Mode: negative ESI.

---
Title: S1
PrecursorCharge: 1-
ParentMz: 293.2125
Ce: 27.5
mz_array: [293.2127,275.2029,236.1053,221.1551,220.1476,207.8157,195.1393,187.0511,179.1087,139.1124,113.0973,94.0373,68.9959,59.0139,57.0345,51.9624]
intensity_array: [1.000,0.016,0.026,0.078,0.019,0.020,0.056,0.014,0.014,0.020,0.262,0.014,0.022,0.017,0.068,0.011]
label: ["C18H29O3- (precursor)","C18H27O2- (H2O lost)",null,"C14H21O2- (C4H8O lost)",null,null,"C12H19O2- (C6H10O lost)",null,"C11H15O2- (C7H14O lost)","C9H15O- (C9H14O2 lost)","C7H13O- (C11H16O2 lost)",null,null,null,null,null]
Assignment: Level 3: C18H30O3 | [M-H]- | FA 18:3;O or isomer. (fatty acid). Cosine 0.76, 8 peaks.

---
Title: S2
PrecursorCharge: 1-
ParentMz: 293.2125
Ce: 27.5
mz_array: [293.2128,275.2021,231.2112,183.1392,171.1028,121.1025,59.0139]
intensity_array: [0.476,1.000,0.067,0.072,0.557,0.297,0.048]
label: ["C18H29O3- (precursor)","C18H27O2- (H2O lost)","C17H27- (CH2O3 lost)",null,"C9H15O3- (C9H14 lost)","C9H13- (C9H16O3 lost)","C2H3O2-"]
Assignment: [M-H]- of FA 18:3;O, C18H30O3; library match, given at the level the spectrum supports. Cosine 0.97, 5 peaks.

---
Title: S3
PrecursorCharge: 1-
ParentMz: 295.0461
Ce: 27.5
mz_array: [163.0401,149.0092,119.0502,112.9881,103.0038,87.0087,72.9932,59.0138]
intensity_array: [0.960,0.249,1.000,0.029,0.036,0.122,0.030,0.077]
label: ["C9H7O3- (C4H4O5 lost)","C4H5O6- (C9H6O2 lost)","C8H7O- (C5H4O7 lost)","C4HO4- (C9H10O4 lost)","C3H3O4- (C10H8O4 lost)","C3H3O3-","C2HO3-","C2H3O2-"]
Assignment: Level 3: related to the [M-H]- ion of caftaric acid, O=C(C=Cc1ccc(O)c(O)c1)OC(C(=O)O)C(O)C(=O)O, with -O (-15.9949 Da). Likely C13H12O8, observed as [M-H]-. Suggests one oxygen fewer (a deoxy form). Treat the relationship as a lead only. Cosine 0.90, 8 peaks.

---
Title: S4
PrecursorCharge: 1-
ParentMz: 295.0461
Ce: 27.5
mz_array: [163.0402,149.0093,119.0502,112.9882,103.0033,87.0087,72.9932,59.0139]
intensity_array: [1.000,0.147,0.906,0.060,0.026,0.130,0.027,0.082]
label: ["C9H7O3- (C4H4O5 lost)","C4H5O6- (C9H6O2 lost)","C8H7O- (C5H4O7 lost)","C4HO4- (C9H10O4 lost)","C3H3O4- (C10H8O4 lost)","C3H3O3-","C2HO3-","C2H3O2-"]
Assignment: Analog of caftaric acid (O=C(C=Cc1ccc(O)c(O)c1)OC(C(=O)O)C(O)C(=O)O); mass difference -15.9949, -O. That gives C13H12O8 ([M-H]-). Reads as one oxygen fewer (a deoxy form). Treat the relationship as a lead only. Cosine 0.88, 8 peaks.

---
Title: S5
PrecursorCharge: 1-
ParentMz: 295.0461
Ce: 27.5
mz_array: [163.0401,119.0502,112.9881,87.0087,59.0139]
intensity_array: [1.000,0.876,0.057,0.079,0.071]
label: ["C9H7O3- (C4H4O5 lost)","C8H7O- (C5H4O7 lost)","C4HO4- (C9H10O4 lost)","C3H3O3-","C2H3O2-"]
Assignment: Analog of 1,3,4-trihydroxy-5-[(E)-3-(4-hydroxyphenyl)prop-2-enoyl]oxycyclohexane-1-carboxylic acid (O=C(C=Cc1ccc(O)cc1)OC1CC(O)(C(=O)O)CC(O)C1O); mass difference -42.0470, -C3H6. So [M-H]- of C13H12O8. The scaffold is a hypothesis.

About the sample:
Source given for the study: Alsophila spinulosa
Instrument: Q Exactive
Project: Reference metabolome of Alsophila spinulosa, several tissues, redundant spectra removed
